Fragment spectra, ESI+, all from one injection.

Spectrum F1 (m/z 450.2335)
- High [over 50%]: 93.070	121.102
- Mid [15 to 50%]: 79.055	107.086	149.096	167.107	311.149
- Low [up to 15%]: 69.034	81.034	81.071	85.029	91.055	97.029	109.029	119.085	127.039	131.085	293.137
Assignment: C20H36NO10+; most likely C20H32O10 as [M+NH4]+. No structure assigned. Confidence 0.99. Energy setting: 27.5.
Candidates for C20H32O10 [M+NH4]+, with the chance of each: 0.11 C=CC(C)(O)CCC=C(C)C(=O)OCC1OC(OC(C)(C)C(=O)O)C(O)C(O)C1O; 0.89 not listed
Annotated peaks: 167.107 C10H15O2+; 149.096 C10H13O+; 131.085 C10H11+; 127.039 C6H7O3+; 121.102 C9H13+; 119.085 C9H11+; 109.029 C6H5O2+; 107.086 C8H11+; 97.029 C5H5O2+; 93.070 C7H9+; 91.055 C7H7+; 85.029 C4H5O2+; 81.071 C6H9+; 81.034 C5H5O+; 79.055 C6H7+; 69.034 C4H5O+

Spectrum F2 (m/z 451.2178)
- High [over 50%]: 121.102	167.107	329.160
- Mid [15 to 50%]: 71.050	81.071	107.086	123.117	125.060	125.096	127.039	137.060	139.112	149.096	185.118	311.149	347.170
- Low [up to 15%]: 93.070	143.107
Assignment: C20H35O11+; most likely C20H34O11 as [M+H]+. No structure assigned. Confidence 0.85. Energy setting: 27.5.
Annotated peaks: 347.170 C16H27O8+; 329.160 C16H25O7+; 185.118 C10H17O3+; 167.107 C10H15O2+; 149.096 C10H13O+; 143.107 C8H15O2+; 139.112 C9H15O+; 137.060 C8H9O2+; 127.039 C6H7O3+; 125.096 C8H13O+; 125.060 C7H9O2+; 123.117 C9H15+; 121.102 C9H13+; 107.086 C8H11+; 93.070 C7H9+; 81.071 C6H9+; 71.050 C4H7O+

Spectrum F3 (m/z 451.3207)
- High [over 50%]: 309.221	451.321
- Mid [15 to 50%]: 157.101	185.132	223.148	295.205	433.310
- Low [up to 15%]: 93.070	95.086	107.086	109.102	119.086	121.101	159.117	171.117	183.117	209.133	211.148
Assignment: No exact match. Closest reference: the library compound, CC(=CCCC(CO)C1CCC2(C)C3=C(CCC12C)C1(C)CCC(=O)C(C)(C)C1CC3)C(=O)O ([M+H-H2O]+ 453.3363), shifted by -2.0157 (-H2). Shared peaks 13, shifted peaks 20. Ion formula C30H43O3+. The link is tentative. Energy setting: 27.5.
Annotated peaks: 451.321 C30H43O3+ precursor; 433.310 C30H41O2+ loss of H2O; 309.221 C22H29O+; 223.148 C17H19+; 211.148 C16H19+; 185.132 C14H17+; 183.117 C14H15+; 171.117 C13H15+; 159.117 C12H15+; 157.101 C12H13+; 121.101 C9H13+; 119.086 C9H11+; 109.102 C8H13+; 107.086 C8H11+; 95.086 C7H11+; 93.070 C7H9+

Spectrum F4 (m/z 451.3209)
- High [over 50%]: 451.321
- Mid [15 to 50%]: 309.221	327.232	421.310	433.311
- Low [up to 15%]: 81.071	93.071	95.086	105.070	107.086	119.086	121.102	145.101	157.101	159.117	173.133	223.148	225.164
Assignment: Composition C30H43O3+; not identified further. Confidence 1.00. Energy setting: 27.5.
Annotated peaks: 451.321 C30H43O3+ precursor; 433.311 C30H41O2+ loss of H2O; 421.310 C29H41O2+ loss of CH2O; 327.232 C22H31O2+; 309.221 C22H29O+; 225.164 C17H21+; 223.148 C17H19+; 173.133 C13H17+; 159.117 C12H15+; 157.101 C12H13+; 145.101 C11H13+; 121.102 C9H13+; 119.086 C9H11+; 107.086 C8H11+; 105.070 C8H9+; 95.086 C7H11+; 93.071 C7H9+; 81.071 C6H9+

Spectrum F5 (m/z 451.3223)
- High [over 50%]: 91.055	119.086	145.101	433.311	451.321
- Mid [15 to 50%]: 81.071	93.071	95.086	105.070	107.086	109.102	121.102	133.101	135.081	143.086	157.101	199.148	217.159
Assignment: Composition C30H43O3+; not identified further. Confidence 0.99. Energy setting: 27.5.
Annotated peaks: 451.321 C30H43O3+ precursor; 433.311 C30H41O2+ loss of H2O; 217.159 C15H21O+; 199.148 C15H19+; 157.101 C12H13+; 145.101 C11H13+; 143.086 C11H11+; 135.081 C9H11O+; 133.101 C10H13+; 121.102 C9H13+; 119.086 C9H11+; 109.102 C8H13+; 107.086 C8H11+; 105.070 C8H9+; 95.086 C7H11+; 93.071 C7H9+; 91.055 C7H7+; 81.071 C6H9+

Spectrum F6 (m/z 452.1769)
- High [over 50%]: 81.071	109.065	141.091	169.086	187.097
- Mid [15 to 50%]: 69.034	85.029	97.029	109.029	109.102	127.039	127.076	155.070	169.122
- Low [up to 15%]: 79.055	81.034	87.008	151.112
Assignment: C18H30NO12+; most likely C18H26O12 as [M+NH4]+. No structure assigned. Confidence 0.83. Energy setting: 27.5.
Annotated peaks: 187.097 C9H15O4+; 169.122 C10H17O2+; 169.086 C9H13O3+; 155.070 C8H11O3+; 151.112 C10H15O+; 141.091 C8H13O2+; 127.076 C7H11O2+; 127.039 C6H7O3+; 109.102 C8H13+; 109.065 C7H9O+; 109.029 C6H5O2+; 97.029 C5H5O2+; 87.008 C3H3O3+; 85.029 C4H5O2+; 81.071 C6H9+; 81.034 C5H5O+; 79.055 C6H7+; 69.034 C4H5O+

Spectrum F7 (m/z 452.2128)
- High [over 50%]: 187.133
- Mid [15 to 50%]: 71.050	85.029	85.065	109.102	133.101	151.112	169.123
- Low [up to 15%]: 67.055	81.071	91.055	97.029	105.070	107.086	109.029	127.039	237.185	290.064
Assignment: C19H34NO11+; most likely C19H30O11 as [M+NH4]+. No structure assigned. Confidence 0.94. Energy setting: 27.5.
Annotated peaks: 290.064 C11H14O9+•; 237.185 C15H25O2+; 187.133 C10H19O3+; 169.123 C10H17O2+; 151.112 C10H15O+; 133.101 C10H13+; 127.039 C6H7O3+; 109.102 C8H13+; 109.029 C6H5O2+; 107.086 C8H11+; 105.070 C8H9+; 97.029 C5H5O2+; 91.055 C7H7+; 85.065 C5H9O+; 85.029 C4H5O2+; 81.071 C6H9+; 71.050 C4H7O+; 67.055 C5H7+

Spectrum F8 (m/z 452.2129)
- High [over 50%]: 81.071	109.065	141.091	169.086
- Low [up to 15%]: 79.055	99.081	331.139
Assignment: Level 4: C19H30O11 | [M+NH4]+. Energy setting: 27.5.
Annotated peaks: 169.086 C9H13O3+; 141.091 C8H13O2+; 109.065 C7H9O+; 99.081 C6H11O+; 81.071 C6H9+; 79.055 C6H7+

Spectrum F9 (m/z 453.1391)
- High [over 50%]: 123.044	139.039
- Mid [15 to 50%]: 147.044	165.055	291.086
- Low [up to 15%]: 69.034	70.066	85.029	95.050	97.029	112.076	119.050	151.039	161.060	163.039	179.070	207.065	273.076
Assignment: C21H25O11+; most likely C21H24O11 as [M+H]+. No structure assigned. Class: Flavonoids. Confidence 0.97. Energy setting: 27.5.
Candidates for C21H24O11 [M+H]+, with the chance of each: 0.50 Catechin 7-O-glucopyranoside, OCC1OC(Oc2cc(O)c3c(c2)OC(c2ccc(O)c(O)c2)C(O)C3)C(O)C(O)C1O; 0.17 Catechin-5-O-glucoside, OCC1OC(Oc2cc(O)cc3c2CC(O)C(c2ccc(O)c(O)c2)O3)C(O)C(O)C1O; 0.07 Catechin 4'-O-glucopyranoside, OCC1OC(Oc2ccc(C3Oc4cc(O)cc(O)c4CC3O)cc2O)C(O)C(O)C1O; 0.05 Catechin 3'-glucoside, OCC1OC(Oc2cc(C3Oc4cc(O)cc(O)c4CC3O)ccc2O)C(O)C(O)C1O; 0.21 not listed
Annotated peaks: 291.086 C15H15O6+; 207.065 C11H11O4+; 165.055 C9H9O3+; 163.039 C9H7O3+; 161.060 C10H9O2+; 147.044 C9H7O2+; 139.039 C7H7O3+; 123.044 C7H7O2+; 119.050 C8H7O+; 85.029 C4H5O2+

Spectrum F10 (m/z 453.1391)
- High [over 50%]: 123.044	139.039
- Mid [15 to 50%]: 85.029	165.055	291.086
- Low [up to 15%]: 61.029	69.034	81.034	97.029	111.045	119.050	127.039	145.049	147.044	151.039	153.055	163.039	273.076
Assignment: C21H25O11+; most likely C21H24O11 as [M+H]+. No structure assigned. Class: Flavonoids. Confidence 0.96. Energy setting: 27.5.
Candidates for C21H24O11 [M+H]+, with the chance of each: 0.50 Catechin 7-O-glucopyranoside, OCC1OC(Oc2cc(O)c3c(c2)OC(c2ccc(O)c(O)c2)C(O)C3)C(O)C(O)C1O; 0.17 Catechin-5-O-glucoside, OCC1OC(Oc2cc(O)cc3c2CC(O)C(c2ccc(O)c(O)c2)O3)C(O)C(O)C1O; 0.07 Catechin 4'-O-glucopyranoside, OCC1OC(Oc2ccc(C3Oc4cc(O)cc(O)c4CC3O)cc2O)C(O)C(O)C1O; 0.05 Catechin 3'-glucoside, OCC1OC(Oc2cc(C3Oc4cc(O)cc(O)c4CC3O)ccc2O)C(O)C(O)C1O; 0.21 not listed
Annotated peaks: 291.086 C15H15O6+; 273.076 C15H13O5+; 165.055 C9H9O3+; 151.039 C8H7O3+; 147.044 C9H7O2+; 139.039 C7H7O3+; 127.039 C6H7O3+; 123.044 C7H7O2+; 119.050 C8H7O+; 97.029 C5H5O2+; 85.029 C4H5O2+; 69.034 C4H5O+

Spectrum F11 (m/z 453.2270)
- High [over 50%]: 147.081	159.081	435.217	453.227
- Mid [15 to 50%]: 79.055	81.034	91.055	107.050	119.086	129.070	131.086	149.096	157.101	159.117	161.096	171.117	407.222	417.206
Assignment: Composition C27H33O6+; not identified further. Confidence 1.00. Energy setting: 27.5.
Annotated peaks: 453.227 C27H33O6+ precursor; 435.217 C27H31O5+ loss of H2O; 417.206 C27H29O4+ loss of 2 H2O; 407.222 C26H31O4+ loss of CH2O2; 171.117 C13H15+; 161.096 C11H13O+; 159.117 C12H15+; 159.081 C11H11O+; 157.101 C12H13+; 149.096 C10H13O+; 147.081 C10H11O+; 131.086 C10H11+; 129.070 C10H9+; 119.086 C9H11+; 107.050 C7H7O+; 91.055 C7H7+; 81.034 C5H5O+; 79.055 C6H7+

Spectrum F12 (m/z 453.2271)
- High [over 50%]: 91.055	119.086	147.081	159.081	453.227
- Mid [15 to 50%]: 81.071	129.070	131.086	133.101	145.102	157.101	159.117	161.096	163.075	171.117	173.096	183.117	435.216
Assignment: Composition C27H33O6+; not identified further. Confidence 1.00. Energy setting: 27.5.
Annotated peaks: 453.227 C27H33O6+ precursor; 435.216 C27H31O5+ loss of H2O; 183.117 C14H15+; 173.096 C12H13O+; 171.117 C13H15+; 163.075 C10H11O2+; 161.096 C11H13O+; 159.117 C12H15+; 159.081 C11H11O+; 157.101 C12H13+; 147.081 C10H11O+; 145.102 C11H13+; 133.101 C10H13+; 131.086 C10H11+; 129.070 C10H9+; 119.086 C9H11+; 91.055 C7H7+; 81.071 C6H9+

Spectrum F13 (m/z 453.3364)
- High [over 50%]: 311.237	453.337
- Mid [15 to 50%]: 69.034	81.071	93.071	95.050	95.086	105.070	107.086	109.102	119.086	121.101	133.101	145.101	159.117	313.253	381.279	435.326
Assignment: Level 4: C30H45O3+. Energy setting: 27.5.
Annotated peaks: 453.337 C30H45O3+ precursor; 435.326 C30H43O2+ loss of H2O; 381.279 C26H37O2+ loss of C4H8O; 313.253 C22H33O+; 311.237 C22H31O+; 159.117 C12H15+; 145.101 C11H13+; 133.101 C10H13+; 121.101 C9H13+; 119.086 C9H11+; 109.102 C8H13+; 107.086 C8H11+; 105.070 C8H9+; 95.086 C7H11+; 95.050 C6H7O+; 93.071 C7H9+; 81.071 C6H9+; 69.034 C4H5O+

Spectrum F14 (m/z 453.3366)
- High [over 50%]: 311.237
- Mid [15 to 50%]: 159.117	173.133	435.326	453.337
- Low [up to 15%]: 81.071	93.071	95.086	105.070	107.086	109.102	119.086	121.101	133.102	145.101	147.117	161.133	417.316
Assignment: Composition C30H45O3+; not identified further. Class: Prenol lipids. Confidence 1.00. Energy setting: 27.5.
Annotated peaks: 453.337 C30H45O3+ precursor; 435.326 C30H43O2+ loss of H2O; 417.316 C30H41O+ loss of 2 H2O; 311.237 C22H31O+; 173.133 C13H17+; 161.133 C12H17+; 159.117 C12H15+; 147.117 C11H15+; 145.101 C11H13+; 133.102 C10H13+; 121.101 C9H13+; 119.086 C9H11+; 109.102 C8H13+; 107.086 C8H11+; 105.070 C8H9+; 95.086 C7H11+; 93.071 C7H9+; 81.071 C6H9+

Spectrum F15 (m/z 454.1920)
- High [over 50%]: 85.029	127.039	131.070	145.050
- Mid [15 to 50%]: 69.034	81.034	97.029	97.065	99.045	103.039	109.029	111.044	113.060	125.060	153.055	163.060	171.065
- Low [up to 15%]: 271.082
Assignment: C18H32NO12+; most likely C18H28O12 as [M+NH4]+. No structure assigned. Confidence 0.96. Energy setting: 27.5.
Annotated peaks: 171.065 C8H11O4+; 163.060 C6H11O5+; 153.055 C8H9O3+; 145.050 C6H9O4+; 131.070 C6H11O3+; 127.039 C6H7O3+; 125.060 C7H9O2+; 113.060 C6H9O2+; 111.044 C6H7O2+; 109.029 C6H5O2+; 103.039 C4H7O3+; 99.045 C5H7O2+; 97.065 C6H9O+; 97.029 C5H5O2+; 85.029 C4H5O2+; 81.034 C5H5O+; 69.034 C4H5O+

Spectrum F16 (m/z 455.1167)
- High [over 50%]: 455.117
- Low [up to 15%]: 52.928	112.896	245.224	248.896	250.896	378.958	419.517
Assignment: Unknown. Energy setting: 27.5.

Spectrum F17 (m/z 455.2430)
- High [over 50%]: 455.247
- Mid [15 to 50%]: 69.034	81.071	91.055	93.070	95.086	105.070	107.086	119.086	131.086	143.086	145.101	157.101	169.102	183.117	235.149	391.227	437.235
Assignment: No confident match or formula. Energy setting: 27.5.

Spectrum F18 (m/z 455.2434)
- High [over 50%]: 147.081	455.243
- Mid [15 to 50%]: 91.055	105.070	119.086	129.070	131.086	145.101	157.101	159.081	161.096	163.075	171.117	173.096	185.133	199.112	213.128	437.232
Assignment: Best ion formula, uncertain: C27H35O6+. Confidence 0.89. Energy setting: 27.5.
Annotated peaks: 455.243 C27H35O6+ precursor; 437.232 C27H33O5+ loss of H2O; 213.128 C15H17O+; 199.112 C14H15O+; 185.133 C14H17+; 173.096 C12H13O+; 171.117 C13H15+; 163.075 C10H11O2+; 161.096 C11H13O+; 159.081 C11H11O+; 157.101 C12H13+; 147.081 C10H11O+; 145.101 C11H13+; 131.086 C10H11+; 129.070 C10H9+; 119.086 C9H11+; 105.070 C8H9+; 91.055 C7H7+

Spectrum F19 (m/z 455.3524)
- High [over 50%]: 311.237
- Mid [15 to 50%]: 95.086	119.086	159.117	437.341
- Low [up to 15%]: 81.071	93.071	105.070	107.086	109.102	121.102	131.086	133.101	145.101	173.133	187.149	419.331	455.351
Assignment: Level 3: related to the [M+H-H2O]+ ion of a known compound, CC(=CCCC(CO)C1CCC2(C)C3=C(CCC12C)C1(C)CCC(=O)C(C)(C)C1CC3)C(=O)O, with +H2 (+2.0157 Da). 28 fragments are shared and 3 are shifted. That gives C30H47O3+. The formula is firmer than the structure. Energy setting: 27.5.
Annotated peaks: 455.351 C30H47O3+ precursor; 437.341 C30H45O2+ loss of H2O; 311.237 C22H31O+; 187.149 C14H19+; 173.133 C13H17+; 159.117 C12H15+; 145.101 C11H13+; 133.101 C10H13+; 131.086 C10H11+; 121.102 C9H13+; 119.086 C9H11+; 109.102 C8H13+; 107.086 C8H11+; 105.070 C8H9+; 95.086 C7H11+; 93.071 C7H9+; 81.071 C6H9+

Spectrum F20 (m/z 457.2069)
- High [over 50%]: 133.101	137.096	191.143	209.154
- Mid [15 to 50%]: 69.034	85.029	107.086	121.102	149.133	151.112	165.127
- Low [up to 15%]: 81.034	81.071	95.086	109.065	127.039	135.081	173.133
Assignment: Composition C22H33O10+; not identified further. Confidence 1.00. Energy setting: 27.5.
Annotated peaks: 209.154 C13H21O2+; 191.143 C13H19O+; 173.133 C13H17+; 165.127 C11H17O+; 151.112 C10H15O+; 149.133 C11H17+; 137.096 C9H13O+; 135.081 C9H11O+; 133.101 C10H13+; 127.039 C6H7O3+; 121.102 C9H13+; 109.065 C7H9O+; 107.086 C8H11+; 95.086 C7H11+; 85.029 C4H5O2+; 81.071 C6H9+; 81.034 C5H5O+; 69.034 C4H5O+

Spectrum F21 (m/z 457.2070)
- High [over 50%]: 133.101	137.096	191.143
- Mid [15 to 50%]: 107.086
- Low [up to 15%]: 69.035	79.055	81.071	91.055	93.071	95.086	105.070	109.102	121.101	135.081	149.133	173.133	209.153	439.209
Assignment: C22H33O10+; most likely C22H32O10 as [M+H]+. No structure assigned. Class: Fatty Acyls. Confidence 0.97. Energy setting: 27.5.
Candidates for C22H32O10 [M+H]+, with the chance of each: 0.21 CC1=CC(=O)CC(C)(C)C1C=CC(C)OC1OC(COC(=O)CC(=O)O)C(O)C(O)C1O (in silico); 0.79 not listed
Annotated peaks: 191.143 C13H19O+; 173.133 C13H17+; 149.133 C11H17+; 137.096 C9H13O+; 135.081 C9H11O+; 133.101 C10H13+; 121.101 C9H13+; 109.102 C8H13+; 107.086 C8H11+; 105.070 C8H9+; 95.086 C7H11+; 93.071 C7H9+; 91.055 C7H7+; 81.071 C6H9+; 79.055 C6H7+; 69.035 C4H5O+

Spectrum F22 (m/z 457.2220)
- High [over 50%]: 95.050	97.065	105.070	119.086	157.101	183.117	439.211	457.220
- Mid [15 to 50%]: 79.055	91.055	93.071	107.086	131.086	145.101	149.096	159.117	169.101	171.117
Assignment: Unassigned. Energy setting: 27.5.

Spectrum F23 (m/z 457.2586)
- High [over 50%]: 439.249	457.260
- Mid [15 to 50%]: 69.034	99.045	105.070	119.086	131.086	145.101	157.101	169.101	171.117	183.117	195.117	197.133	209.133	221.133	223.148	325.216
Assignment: Composition C27H37O6+; not identified further. Confidence 0.92. Energy setting: 27.5.
Annotated peaks: 457.260 C27H37O6+ precursor; 439.249 C27H35O5+ loss of H2O; 325.216 C22H29O2+; 223.148 C17H19+; 221.133 C17H17+; 209.133 C16H17+; 197.133 C15H17+; 195.117 C15H15+; 183.117 C14H15+; 171.117 C13H15+; 169.101 C13H13+; 157.101 C12H13+; 145.101 C11H13+; 131.086 C10H11+; 119.086 C9H11+; 105.070 C8H9+; 99.045 C5H7O2+; 69.034 C4H5O+

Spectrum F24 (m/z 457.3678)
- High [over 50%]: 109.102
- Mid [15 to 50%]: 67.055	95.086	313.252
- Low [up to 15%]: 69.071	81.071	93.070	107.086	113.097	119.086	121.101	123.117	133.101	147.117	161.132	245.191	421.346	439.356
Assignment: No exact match. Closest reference: Dipterocarpol, CC(C)=CCCC(C)(O)C1CCC2(C)C1CCC1C3(C)CCC(=O)C(C)(C)C3CCC12C ([M+H]+ 443.3884), shifted by +13.9793 (+O -H2). (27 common, 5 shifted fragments) So [M+H]+ of C30H48O3. Likely change: CH2 oxidized to a carbonyl. The formula is firmer than the structure. Energy setting: 27.5.
Annotated peaks: 245.191 C17H25O+; 161.132 C12H17+; 147.117 C11H15+; 133.101 C10H13+; 123.117 C9H15+; 121.101 C9H13+; 119.086 C9H11+; 109.102 C8H13+; 107.086 C8H11+; 95.086 C7H11+; 93.070 C7H9+; 81.071 C6H9+; 69.071 C5H9+; 67.055 C5H7+

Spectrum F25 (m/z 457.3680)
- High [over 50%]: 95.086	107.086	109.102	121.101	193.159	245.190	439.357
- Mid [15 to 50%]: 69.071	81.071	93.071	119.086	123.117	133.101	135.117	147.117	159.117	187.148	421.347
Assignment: Composition C30H49O3+; not identified further. Class: Prenol lipids. Confidence 1.00. Energy setting: 27.5.
Annotated peaks: 439.357 C30H47O2+ loss of H2O; 421.347 C30H45O+ loss of 2 H2O; 245.190 C17H25O+; 193.159 C13H21O+; 187.148 C14H19+; 159.117 C12H15+; 147.117 C11H15+; 135.117 C10H15+; 133.101 C10H13+; 123.117 C9H15+; 121.101 C9H13+; 119.086 C9H11+; 109.102 C8H13+; 107.086 C8H11+; 95.086 C7H11+; 93.071 C7H9+; 81.071 C6H9+; 69.071 C5H9+

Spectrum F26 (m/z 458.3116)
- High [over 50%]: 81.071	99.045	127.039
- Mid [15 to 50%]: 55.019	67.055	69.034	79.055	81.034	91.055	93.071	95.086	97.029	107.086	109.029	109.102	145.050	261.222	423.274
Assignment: C24H44NO7+; most likely C24H40O7 as [M+NH4]+. No structure assigned. Confidence 1.00. Energy setting: 27.5.
Annotated peaks: 423.274 C24H39O6+ loss of H2O + NH3; 261.222 C18H29O+; 145.050 C6H9O4+; 127.039 C6H7O3+; 109.102 C8H13+; 109.029 C6H5O2+; 107.086 C8H11+; 99.045 C5H7O2+; 97.029 C5H5O2+; 95.086 C7H11+; 93.071 C7H9+; 91.055 C7H7+; 81.071 C6H9+; 81.034 C5H5O+; 79.055 C6H7+; 69.034 C4H5O+; 67.055 C5H7+; 55.019 C3H3O+

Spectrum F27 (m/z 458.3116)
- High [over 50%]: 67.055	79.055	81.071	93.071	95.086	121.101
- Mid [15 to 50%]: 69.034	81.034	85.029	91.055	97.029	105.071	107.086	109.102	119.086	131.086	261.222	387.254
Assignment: C24H44NO7+; most likely C24H40O7 as [M+NH4]+. No structure assigned. Confidence 0.99. Energy setting: 27.5.
Annotated peaks: 387.254 C24H35O4+ loss of H9NO3; 261.222 C18H29O+; 131.086 C10H11+; 121.101 C9H13+; 119.086 C9H11+; 109.102 C8H13+; 107.086 C8H11+; 105.071 C8H9+; 97.029 C5H5O2+; 95.086 C7H11+; 93.071 C7H9+; 91.055 C7H7+; 85.029 C4H5O2+; 81.071 C6H9+; 81.034 C5H5O+; 79.055 C6H7+; 69.034 C4H5O+; 67.055 C5H7+

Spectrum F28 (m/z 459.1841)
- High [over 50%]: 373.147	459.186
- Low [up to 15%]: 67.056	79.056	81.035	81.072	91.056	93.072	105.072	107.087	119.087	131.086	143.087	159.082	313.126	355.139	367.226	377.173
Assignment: No confident match or formula. Energy setting: 27.5.

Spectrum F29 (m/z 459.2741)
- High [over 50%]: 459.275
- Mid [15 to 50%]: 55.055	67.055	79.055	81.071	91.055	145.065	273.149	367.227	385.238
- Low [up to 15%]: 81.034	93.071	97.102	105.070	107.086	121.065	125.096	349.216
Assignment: Composition C27H39O6+; not identified further. Confidence 0.96. Energy setting: 27.5.
Annotated peaks: 459.275 C27H39O6+ precursor; 385.238 C24H33O4+ loss of C3H6O2; 367.227 C24H31O3+ loss of C3H8O3; 349.216 C24H29O2+; 273.149 C17H21O3+; 145.065 C10H9O+; 125.096 C8H13O+; 121.065 C8H9O+; 107.086 C8H11+; 105.070 C8H9+; 97.102 C7H13+; 93.071 C7H9+; 91.055 C7H7+; 81.071 C6H9+; 81.034 C5H5O+; 79.055 C6H7+; 67.055 C5H7+; 55.055 C4H7+

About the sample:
Organism listed for the study: Melia azedarach
Instrument: Q Exactive
Data set: Reference metabolome of Melia azedarach, several tissues, redundant spectra removed
